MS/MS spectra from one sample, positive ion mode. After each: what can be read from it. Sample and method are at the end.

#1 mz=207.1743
55.055	14	C4H7+ (C10H16O lost)
67.055	14	C5H7+ (C9H16O lost)
69.071	20	C5H9+ (C9H14O lost)
81.070	49	C6H9+ (C8H14O lost)
93.070	34	C7H9+ (C7H14O lost)
95.086	61	C7H11+ (C7H12O lost)
105.070	27	C8H9+ (C6H14O lost)
107.086	45	C8H11+ (C6H12O lost)
109.101	46	C8H13+ (C6H10O lost)
111.081	20	C7H11O+ (C7H12 lost)
119.086	41	C9H11+ (C5H12O lost)
121.101	36
123.081	17	C8H11O+ (C6H12 lost)
123.117	26
125.096	15	C8H13O+ (C6H10 lost)
133.101	55
135.117	29
137.096	17	C9H13O+ (C5H10 lost)
137.133	16	C10H17+ (C4H6O lost)
147.117	56
149.132	63	C11H17+ (C3H6O lost)
151.112	22	C10H15O+ (C4H8 lost)
161.133	27	C12H17+ (C2H6O lost)
163.148	12	C12H19+ (C2H4O lost)
181.101	16
189.164	84	C14H21+ (H2O lost)
190.167	15
207.174	100	C14H23O+ (precursor)
Assignment: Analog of b-Caryophyllene oxide (C=C1CCC2OC2(C)CCC2C1CC2(C)C); mass difference -14.0157, -CH2. Formula C14H22O, [M+H]+. Most simply one CH2 fewer (demethylated form or lower homolog), position undetermined. The formula is firmer than the structure. tR 546 s.

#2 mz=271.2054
67.055	8	C5H7+
69.070	9	C5H9+
81.070	17	C6H9+ (C13H18O lost)
93.070	10	C7H9+ (C12H18O lost)
95.086	23	C7H11+ (C12H16O lost)
105.070	10	C8H9+ (C11H18O lost)
107.086	13	C8H11+ (C11H16O lost)
109.101	40	C8H13+ (C11H14O lost)
119.086	9	C9H11+ (C10H16O lost)
121.101	15
123.117	8
133.101	9
135.117	9
145.101	9
147.080	18	C10H11O+ (C9H16 lost)
147.117	14
149.096	100
150.099	13
157.101	8	C12H13+ (C7H14O lost)
159.117	9
161.132	8	C12H17+ (C7H10O lost)
173.132	8
175.112	10	C12H15O+ (C7H12 lost)
185.132	43	C14H17+ (C5H10O lost)
186.136	8
189.127	22	C13H17O+ (C6H10 lost)
201.127	10	C14H17O+ (C5H10 lost)
271.205	25	C19H27O+ (precursor)
Assignment: The ion is C19H27O+. tR 547 s.

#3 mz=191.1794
55.055	7	C4H7+ (C10H16 lost)
57.071	6	C4H9+ (C10H14 lost)
67.055	7	C5H7+ (C9H16 lost)
69.070	26	C5H9+ (C9H14 lost)
79.055	6	C6H7+ (C8H16 lost)
81.070	14	C6H9+ (C8H14 lost)
83.086	14	C6H11+ (C8H12 lost)
93.070	26	C7H9+ (C7H14 lost)
95.086	54	C7H11+ (C7H12 lost)
96.089	4
97.102	7	C7H13+ (C7H10 lost)
105.070	8	C8H9+ (C6H14 lost)
107.086	36	C8H11+ (C6H12 lost)
109.101	50	C8H13+ (C6H10 lost)
110.105	4
119.086	7	C9H11+ (C5H12 lost)
121.101	54
122.105	5
123.117	7
133.101	8
135.117	73
136.120	7
145.101	5
147.117	21
149.132	39	C11H17+ (C3H6 lost)
150.136	4
178.078	5
191.179	100	C14H23+ (precursor)
Assignment: The ion is C14H23+. tR 548 s.

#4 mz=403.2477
74.097	78
81.070	34	C6H9+
93.070	24	C7H9+
95.086	57	C7H11+
105.070	32	C8H9+
107.086	32	C8H11+
109.101	40	C8H13+
119.086	28	C9H11+
121.101	31
123.117	28
131.086	23
133.101	46
135.117	23
145.101	32
147.117	40
159.117	41
161.132	55	C12H17+
171.117	24	C13H15+
173.132	58
175.148	23	C13H19+
187.148	26	C14H19+
211.148	28	C16H19+ (C8H16O5 lost)
229.159	53	C16H21O+ (C8H14O4 lost)
257.226	58	C19H29+ (C5H6O5 lost)
267.210	63	C20H27+ (C4H8O5 lost)
285.221	100	C20H29O+ (C4H6O4 lost)
286.225	24
289.179	24	C18H25O3+ (C6H10O2 lost)
Assignment: The ion is C24H35O5+. tR 547 s.

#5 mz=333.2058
81.070	57	C6H9+
93.070	49	C7H9+
95.086	78	C7H11+
105.070	43	C8H9+
107.086	91	C8H11+
109.101	77	C8H13+
119.086	54	C9H11+
121.101	74
123.117	51
133.101	67
135.117	41
145.101	48
147.081	56	C10H11O+ (C10H18O3 lost)
147.117	51
149.096	43
159.117	50
165.091	71	C10H13O2+ (C10H16O2 lost)
173.133	49
185.133	41	C14H17+ (C6H12O4 lost)
231.138	94	C15H19O2+ (C5H10O2 lost)
269.190	63	C19H25O+ (CH2O2 + H2O lost)
271.206	75	C19H27O+ (CH2O3 lost)
277.180	67	C17H25O3+ (C3H4O lost)
287.201	61	C19H27O2+ (CH2O2 lost)
289.216	40	C19H29O2+ (CO2 lost)
315.195	73	C20H27O3+ (H2O lost)
317.210	48
333.205	100	C20H29O4+ (precursor)
Assignment: The ion is C20H29O4+. tR 551 s.

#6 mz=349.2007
57.071	7	C4H9+
67.055	8	C5H7+
69.071	15	C5H9+
74.097	16
81.070	14	C6H9+
93.070	11	C7H9+
95.086	17	C7H11+
105.070	8	C8H9+
107.086	13	C8H11+
109.101	14	C8H13+
119.086	9	C9H11+
121.101	13
133.101	10
135.117	10
147.117	12
151.075	26	C9H11O2+ (C11H18O3 lost)
159.117	8
161.133	8	C12H17+ (C8H12O5 lost)
177.091	11	C11H13O2+ (C9H16O3 lost)
183.117	11	C14H15+ (C6H14O5 lost)
189.091	9	C12H13O2+ (C8H16O3 lost)
191.070	32	C11H11O3+ (C9H18O2 lost)
221.080	10	C12H13O4+ (C8H16O lost)
271.205	16	C19H27O+ (CH2O4 lost)
303.196	9	C19H27O3+ (CH2O2 lost)
311.125	23
331.190	100	C20H27O4+ (H2O lost)
332.193	25
Assignment: Ion C20H29O5+, likely [M+H]+ of C20H28O5; structure open. tR 546 s.

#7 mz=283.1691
81.070	5	C6H9+
95.086	5	C7H11+ (C12H12O2 lost)
109.101	5	C8H13+ (C11H10O2 lost)
133.101	4
159.117	4
161.096	4
161.132	4	C12H17+ (C7H6O2 lost)
180.093	5
181.101	4	C14H13+ (C5H10O2 lost)
193.101	7	C15H13+ (C4H10O2 lost)
195.080	4	C14H11O+ (C5H12O lost)
195.117	40	C15H15+ (C4H8O2 lost)
196.120	7
197.133	4	C15H17+ (C4H6O2 lost)
205.101	7	C16H13+ (C3H10O2 lost)
208.088	10	C15H12O+•
213.127	4
222.104	28	C16H14O+•
223.111	100	C16H15O+ (C3H8O lost)
224.115	19
237.127	5	C17H17O+ (C2H6O lost)
237.163	8	C18H21+ (CH2O2 lost)
241.121	6
250.135	6
265.158	82	C19H21O+ (H2O lost)
266.162	19
268.150	4
283.169	30	C19H23O2+ (precursor)
Assignment: The ion is C19H23O2+. tR 548 s.

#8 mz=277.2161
55.019	50	C3H3O+
55.055	13	C4H7+
57.071	19	C4H9+
67.055	35	C5H7+
69.070	26	C5H9+
79.055	26	C6H7+ (C12H22O2 lost)
81.070	45	C6H9+ (C12H20O2 lost)
83.086	12	C6H11+ (C12H18O2 lost)
91.055	16	C7H7+ (C11H22O2 lost)
93.070	36	C7H9+ (C11H20O2 lost)
95.086	45	C7H11+ (C11H18O2 lost)
97.065	100	C6H9O+ (C12H20O lost)
105.070	17	C8H9+ (C10H20O2 lost)
107.086	28	C8H11+ (C10H18O2 lost)
109.101	21	C8H13+ (C10H16O2 lost)
119.086	20	C9H11+ (C9H18O2 lost)
121.101	28
133.101	14
135.117	24
147.117	33
149.133	14	C11H17+ (C7H12O2 lost)
161.133	12	C12H17+ (C6H12O2 lost)
163.112	12	C11H15O+ (C7H14O lost)
165.127	18	C11H17O+ (C7H12O lost)
185.060	38
219.174	26	C15H23O+ (C3H6O lost)
259.111	12
277.215	25	C18H29O2+ (precursor)
Assignment: The ion is C18H29O2+. tR 553 s.

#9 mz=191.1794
55.055	10	C4H7+ (C10H16 lost)
57.071	7	C4H9+ (C10H14 lost)
67.055	8	C5H7+ (C9H16 lost)
69.071	29	C5H9+ (C9H14 lost)
79.055	7	C6H7+ (C8H16 lost)
81.070	18	C6H9+ (C8H14 lost)
83.086	19	C6H11+ (C8H12 lost)
91.055	5	C7H7+ (C7H16 lost)
93.070	26	C7H9+ (C7H14 lost)
95.086	62	C7H11+ (C7H12 lost)
96.089	5
97.102	8	C7H13+ (C7H10 lost)
105.070	10	C8H9+ (C6H14 lost)
107.086	48	C8H11+ (C6H12 lost)
109.101	56	C8H13+ (C6H10 lost)
110.105	5
119.086	8	C9H11+ (C5H12 lost)
121.101	57
122.105	6
123.117	11
133.101	9
135.117	77
136.120	8
147.117	29
148.121	4
149.132	35	C11H17+ (C3H6 lost)
150.136	4
191.179	100	C14H23+ (precursor)
Assignment: The ion is C14H23+. tR 553 s.

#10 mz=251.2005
57.071	4	C4H9+ (C12H18O2 lost)
67.055	4	C5H7+ (C11H20O2 lost)
69.070	8	C5H9+ (C11H18O2 lost)
81.070	15	C6H9+ (C10H18O2 lost)
83.086	6	C6H11+ (C10H16O2 lost)
93.070	6	C7H9+ (C9H18O2 lost)
95.086	30	C7H11+ (C9H16O2 lost)
97.102	5	C7H13+ (C9H14O2 lost)
107.086	12	C8H11+ (C8H16O2 lost)
109.101	27	C8H13+ (C8H14O2 lost)
119.086	7	C9H11+ (C7H16O2 lost)
121.101	15
123.117	10
135.117	13
137.132	10	C10H17+ (C6H10O2 lost)
145.101	4
149.132	4	C11H17+ (C5H10O2 lost)
155.085	5
159.117	4
189.164	7	C14H21+ (C2H6O2 lost)
191.179	100	C14H23+ (C2H4O2 lost)
192.183	17
197.132	5
209.132	7
211.148	4
215.179	10	C16H23+ (2 H2O lost)
233.190	15	C16H25O+ (H2O lost)
251.202	12	C16H27O2+ (precursor)
Assignment: Ion C16H27O2+, likely [M+H]+ of C16H26O2; structure open. tR 552 s.
Chance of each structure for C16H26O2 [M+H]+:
  0.38 Sclareolide, CC1(C)CCCC2(C)C1CCC1(C)OC(=O)CC12
  0.04 CC1CCC2C(C)(C)CCCC23CC(=O)OC13C
  0.04 CC1CC2C(C)(C)CCCC2(C)C2CC(=O)OC12
  0.03 CC1CCCC2(C)C1CCC(C)C21CCC(=O)O1
  0.51 something else

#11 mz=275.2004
55.055	22	C4H7+
67.055	30	C5H7+
69.070	31	C5H9+
79.055	39	C6H7+ (C12H20O2 lost)
81.070	48	C6H9+ (C12H18O2 lost)
83.086	13	C6H11+ (C12H16O2 lost)
91.055	40	C7H7+ (C11H20O2 lost)
93.070	48	C7H9+ (C11H18O2 lost)
95.086	37	C7H11+ (C11H16O2 lost)
105.070	69	C8H9+ (C10H18O2 lost)
107.049	22	C7H7O+ (C11H20O lost)
107.086	40	C8H11+ (C10H16O2 lost)
109.101	20	C8H13+ (C10H14O2 lost)
117.070	11	C9H9+ (C9H18O2 lost)
119.086	62	C9H11+ (C9H16O2 lost)
121.101	36
131.086	21
133.101	68
135.080	36	C9H11O+ (C9H16O lost)
135.117	15
145.101	20
147.117	39
149.096	13
159.117	16
161.132	12	C12H17+ (C6H10O2 lost)
173.132	13
257.190	13	C18H25O+ (H2O lost)
275.200	100	C18H27O2+ (precursor)
Assignment: The ion is C18H27O2+. tR 546 s.

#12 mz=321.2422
67.055	32	C5H7+
69.071	53	C5H9+
81.070	100	C6H9+
83.086	29	C6H11+
91.055	24	C7H7+
93.070	55	C7H9+
95.086	100	C7H11+
105.070	32	C8H9+
107.086	70	C8H11+
109.101	83	C8H13+
119.086	47	C9H11+
121.101	75
123.117	49
133.101	46
135.117	58
137.133	26	C10H17+ (C10H16O3 lost)
145.101	27
147.117	40
149.133	38	C11H17+ (C9H16O3 lost)
151.112	27	C10H15O+ (C10H18O2 lost)
159.117	31
161.133	31	C12H17+ (C8H16O3 lost)
173.133	29
175.148	25	C13H19+ (C7H14O3 lost)
177.127	30	C12H17O+ (C8H16O2 lost)
177.164	38	C13H21+ (C7H12O3 lost)
191.179	27	C14H23+ (C6H10O3 lost)
303.231	28
Assignment: The ion is C20H33O3+. tR 550 s.

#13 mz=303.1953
58.066	38
69.071	16	C5H9+
81.070	22	C6H9+
91.055	100	C7H7+
93.070	14	C7H9+
95.086	29	C7H11+
105.070	16	C8H9+ (C11H18O3 lost)
107.086	26	C8H11+ (C11H16O3 lost)
109.101	23	C8H13+ (C11H14O3 lost)
119.086	16	C9H11+ (C10H16O3 lost)
121.101	17
123.117	17
133.101	19
135.117	11
143.086	12	C11H11+ (C8H16O3 lost)
145.101	11
147.117	16
159.117	16
161.132	15	C12H17+ (C7H10O3 lost)
173.133	15
197.132	16	C15H17+ (C4H10O3 lost)
199.148	18	C15H19+ (C4H8O3 lost)
201.127	13	C14H17O+ (C5H10O2 lost)
212.237	39
215.143	19	C15H19O+ (C4H8O2 lost)
239.179	34	C18H23+ (CH2O2 + H2O lost)
257.190	38	C18H25O+ (CH2O2 lost)
303.196	79	C19H27O3+ (precursor)
Assignment: The ion is C19H27O3+. tR 547 s.

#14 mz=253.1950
69.070	7	C5H9+ (C14H16 lost)
81.070	9	C6H9+ (C13H16 lost)
95.086	10	C7H11+ (C12H14 lost)
109.101	4	C8H13+ (C11H12 lost)
133.101	4
143.085	4
155.085	88	C12H11+ (C7H14 lost)
156.089	13
157.102	4	C12H13+ (C7H12 lost)
159.117	5
169.101	13	C13H13+ (C6H12 lost)
171.117	10	C13H15+ (C6H10 lost)
173.132	5
182.108	4
183.117	13	C14H15+ (C5H10 lost)
185.132	8	C14H17+ (C5H8 lost)
195.117	5	C15H15+ (C4H10 lost)
197.132	100	C15H17+ (C4H8 lost)
198.136	19
199.148	3
209.132	5	C16H17+ (C3H8 lost)
210.140	6
211.148	48	C16H19+ (C3H6 lost)
212.152	9
224.155	6
225.163	6
238.171	4
253.195	50	C19H25+ (precursor)
Assignment: The ion is C19H25+. tR 546 s.

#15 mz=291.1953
55.019	28	C3H3O+
55.055	20	C4H7+
57.071	44	C4H9+
67.055	26	C5H7+
69.070	18	C5H9+
79.055	26	C6H7+
81.070	35	C6H9+
91.055	25	C7H7+
93.070	21	C7H9+ (C11H18O3 lost)
95.086	20	C7H11+ (C11H16O3 lost)
97.065	24	C6H9O+ (C12H18O2 lost)
105.070	23	C8H9+ (C10H18O3 lost)
107.049	22	C7H7O+ (C11H20O2 lost)
107.086	18	C8H11+ (C10H16O3 lost)
119.086	25	C9H11+ (C9H16O3 lost)
133.065	15	C9H9O+ (C9H18O2 lost)
147.080	28	C10H11O+ (C8H16O2 lost)
161.096	82	C11H13O+ (C7H14O2 lost)
165.055	23	C9H9O3+ (C9H18 lost)
175.112	29	C12H15O+ (C6H12O2 lost)
179.107	15	C11H15O2+ (C7H12O lost)
203.107	42	C13H15O2+ (C5H12O lost)
221.117	89	C13H17O3+ (C5H10 lost)
245.190	17	C17H25O+ (CH2O2 lost)
249.148	32	C15H21O3+ (C3H6 lost)
273.185	100	C18H25O2+ (H2O lost)
274.188	23
291.195	98	C18H27O3+ (precursor)
Assignment: The ion is C18H27O3+. tR 551 s.

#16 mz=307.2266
55.055	28	C4H7+
57.071	22	C4H9+
67.055	22	C5H7+
69.070	54	C5H9+
81.070	57	C6H9+
83.086	94	C6H11+
93.070	40	C7H9+
95.086	66	C7H11+
97.065	28	C6H9O+
97.101	20	C7H13+
105.070	26	C8H9+
107.086	44	C8H11+
109.101	52	C8H13+ (C11H18O3 lost)
119.086	32	C9H11+ (C10H20O3 lost)
121.101	38
123.117	30
133.101	27
135.117	32
147.117	25
149.132	23	C11H17+ (C8H14O3 lost)
159.117	20
161.133	21	C12H17+ (C7H14O3 lost)
173.132	23
191.179	23	C14H23+ (C5H8O3 lost)
195.117	20
261.149	44
289.216	22	C19H29O2+ (H2O lost)
307.227	100	C19H31O3+ (precursor)
Assignment: The ion is C19H31O3+. tR 549 s.

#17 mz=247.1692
69.070	22	C5H9+ (C11H14O2 lost)
81.070	20	C6H9+ (C10H14O2 lost)
93.070	23	C7H9+ (C9H14O2 lost)
95.086	34	C7H11+ (C9H12O2 lost)
105.070	18	C8H9+ (C8H14O2 lost)
107.086	29	C8H11+ (C8H12O2 lost)
109.101	25	C8H13+ (C8H10O2 lost)
119.086	50	C9H11+ (C7H12O2 lost)
121.101	22
131.086	11
133.101	29
135.080	9	C9H11O+ (C7H12O lost)
135.117	13
145.101	25
147.117	25
149.132	16	C11H17+ (C5H6O2 lost)
159.117	22
161.132	11	C12H17+ (C4H6O2 lost)
173.132	12
187.148	10	C14H19+ (C2H4O2 lost)
189.164	44	C14H21+ (C2H2O2 lost)
193.123	11	C12H17O2+ (C4H6 lost)
201.164	100	C15H21+ (CH2O2 lost)
202.167	20
203.180	17	C15H23+ (CO2 lost)
205.102	27
231.174	13
247.169	32	C16H23O2+ (precursor)
Assignment: The ion is C16H23O2+. tR 550 s.

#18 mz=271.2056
67.055	14	C5H7+
69.071	16	C5H9+
81.070	25	C6H9+ (C13H18O lost)
93.070	13	C7H9+ (C12H18O lost)
95.086	27	C7H11+ (C12H16O lost)
105.070	15	C8H9+ (C11H18O lost)
107.086	18	C8H11+ (C11H16O lost)
109.101	54	C8H13+ (C11H14O lost)
119.086	17	C9H11+ (C10H16O lost)
121.101	16
123.117	12
131.086	13
133.101	30
145.101	15
147.080	100	C10H11O+ (C9H16 lost)
147.117	21
148.084	11
149.096	50
157.101	10	C12H13+ (C7H14O lost)
159.117	20
171.117	14	C13H15+ (C6H12O lost)
173.132	13
185.132	13	C14H17+ (C5H10O lost)
189.127	11	C13H17O+ (C6H10 lost)
197.132	15	C15H17+ (C4H10O lost)
199.148	11	C15H19+ (C4H8O lost)
253.195	12	C19H25+ (H2O lost)
271.206	32	C19H27O+ (precursor)
Assignment: The ion is C19H27O+. May be an in-source fragment. tR 554 s.

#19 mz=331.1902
71.050	14	C4H7O+
81.070	1	C6H9+
95.086	2	C7H11+
107.086	3	C8H11+
109.101	3	C8H13+
121.101	2
133.065	2	C9H9O+ (C11H18O3 lost)
135.081	2	C9H11O+ (C11H16O3 lost)
147.080	2	C10H11O+ (C10H16O3 lost)
149.096	2
159.080	6	C11H11O+ (C9H16O3 lost)
163.075	4	C10H11O2+ (C10H16O2 lost)
165.091	2	C10H13O2+ (C10H14O2 lost)
177.091	5	C11H13O2+ (C9H14O2 lost)
197.132	4	C15H17+ (C5H10O4 lost)
203.107	3	C13H15O2+ (C7H12O2 lost)
213.127	2	C15H17O+ (C5H10O3 lost)
215.143	19	C15H19O+ (C5H8O3 lost)
216.146	3
231.138	2	C15H19O2+ (C5H8O2 lost)
243.174	2	C17H23O+ (C3H4O3 lost)
261.148	8	C16H21O3+ (C4H6O lost)
262.152	2
267.174	3	C19H23O+ (CH2O2 + H2O lost)
285.185	6	C19H25O2+ (CH2O2 lost)
285.221	2
315.195	2
331.190	100	C20H27O4+ (precursor)
Assignment: Ion C20H27O4+, likely [M+H]+ of C20H26O4; structure open. tR 552 s.

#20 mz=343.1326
79.055	5	C6H7+
91.055	100	C7H7+
92.058	8
105.034	6	C7H5O+
107.050	5	C7H7O+
115.054	3
123.044	15	C7H7O2+
131.049	6	C9H7O+
167.085	18	C13H11+ (C10H8O3 lost)
191.085	4
193.101	3
197.059	3
203.107	7
205.102	3
211.075	3
223.075	3
224.083	10	C15H12O2+•
237.091	20	C16H13O2+ (C7H6O lost)
238.094	4
239.070	22	C15H11O3+ (C8H8 lost)
240.073	4
247.075	23	C17H11O2+ (C6H8O lost)
248.079	4
251.070	5	C16H11O3+ (C7H8 lost)
252.078	24	C16H12O3+•
253.081	5
265.086	10	C17H13O3+ (C6H6 lost)
343.133	89	C23H19O3+ (precursor)
Assignment: Tentative composition C23H19O3+. tR 548 s.

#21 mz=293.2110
55.055	27	C4H7+
67.055	43	C5H7+
69.071	57	C5H9+
71.086	27	C5H11+
79.055	58	C6H7+
81.070	63	C6H9+
83.086	17	C6H11+
91.055	33	C7H7+
93.070	81	C7H9+
95.086	50	C7H11+ (C11H18O3 lost)
97.065	24	C6H9O+ (C12H20O2 lost)
99.081	19	C6H11O+ (C12H18O2 lost)
105.070	38	C8H9+ (C10H20O3 lost)
107.049	29	C7H7O+ (C11H22O2 lost)
107.086	50	C8H11+ (C10H18O3 lost)
109.102	20	C8H13+ (C10H16O3 lost)
119.086	42	C9H11+ (C9H18O3 lost)
121.101	63
131.086	21
133.101	41
135.081	100	C9H11O+ (C9H18O2 lost)
139.112	28	C9H15O+ (C9H14O2 lost)
145.101	16
147.117	25
149.096	20
151.112	21	C10H15O+ (C8H14O2 lost)
275.201	55	C18H27O2+ (H2O lost)
293.211	88	C18H29O3+ (precursor)
Assignment: Ion C18H29O3+, likely [M+H]+ of C18H28O3; structure open. tR 545 s.
Chance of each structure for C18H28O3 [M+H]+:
  0.04 12,13(S)-EOTrE, CCC=CCC1OC1=CC=CCCCCCCCC(=O)O
  0.96 something else

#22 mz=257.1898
69.070	35	C5H9+ (C13H16O lost)
81.070	55	C6H9+ (C12H16O lost)
93.070	30	C7H9+ (C11H16O lost)
95.086	68	C7H11+ (C11H14O lost)
105.070	41	C8H9+ (C10H16O lost)
107.086	56	C8H11+ (C10H14O lost)
109.101	59	C8H13+ (C10H12O lost)
119.086	49	C9H11+ (C9H14O lost)
121.101	39
131.085	52
133.101	45
135.117	35
145.101	87
147.080	55	C10H11O+ (C8H14 lost)
147.117	43
149.132	29	C11H17+ (C7H8O lost)
157.101	31	C12H13+ (C6H12O lost)
159.117	62
161.096	33	C11H13O+ (C7H12 lost)
161.132	36	C12H17+ (C6H8O lost)
171.117	30	C13H15+ (C5H10O lost)
173.132	77
187.148	56	C14H19+ (C4H6O lost)
189.091	26
189.127	100	C13H17O+ (C5H8 lost)
201.164	71	C15H21+ (C3H4O lost)
230.247	29
257.190	97	C18H25O+ (precursor)
Assignment: The ion is C18H25O+. tR 548 s.

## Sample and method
Source given for the study: environmental samples
Acquired on: Q Exactive HF
Preparation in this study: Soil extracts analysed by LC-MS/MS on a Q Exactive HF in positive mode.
Sample metadata: material: forest soil; method: positive mode LC-MS/MS, Q Exactive HF; setting: forest
Dataset: Tuebingen Forest Soil Meta-Metabolome
Accession: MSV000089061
